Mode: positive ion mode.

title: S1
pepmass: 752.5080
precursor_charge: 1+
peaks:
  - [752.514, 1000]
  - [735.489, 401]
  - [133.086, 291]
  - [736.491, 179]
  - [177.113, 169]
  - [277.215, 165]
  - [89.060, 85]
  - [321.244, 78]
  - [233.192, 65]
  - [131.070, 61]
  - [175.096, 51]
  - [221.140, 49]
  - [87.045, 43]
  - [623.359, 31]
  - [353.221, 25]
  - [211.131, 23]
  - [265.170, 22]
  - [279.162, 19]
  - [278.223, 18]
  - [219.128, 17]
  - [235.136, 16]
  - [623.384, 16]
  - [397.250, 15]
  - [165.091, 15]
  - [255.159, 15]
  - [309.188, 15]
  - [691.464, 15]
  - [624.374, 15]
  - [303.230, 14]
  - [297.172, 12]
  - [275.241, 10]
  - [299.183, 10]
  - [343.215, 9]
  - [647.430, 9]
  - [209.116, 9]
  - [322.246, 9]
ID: The ion is C38H74NO13+. Estimated probability 0.97. Retention time: 586 s.
Peak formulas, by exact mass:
- 87.045 = C4H7O2+
- 89.060 = C4H9O2+
- 131.070 = C6H11O3+
- 133.086 = C6H13O3+
- 175.096 = C8H15O4+
- 177.113 = C8H17O4+
- 233.192 = C16H25O+
- 277.215 = C18H29O2+
- 321.244 = C20H33O3+
- 623.359 = C30H55O13+
- 735.489 = C38H71O13+ loss of NH3
- 752.514 = C38H74NO13+ precursor

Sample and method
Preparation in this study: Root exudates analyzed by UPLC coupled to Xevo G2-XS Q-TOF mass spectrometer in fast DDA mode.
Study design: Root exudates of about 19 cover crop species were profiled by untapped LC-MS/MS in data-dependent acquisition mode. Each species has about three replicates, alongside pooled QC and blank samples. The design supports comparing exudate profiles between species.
Run type: pooled QC
Data set: CoverCrop RootExudates LCMS/MS DDA
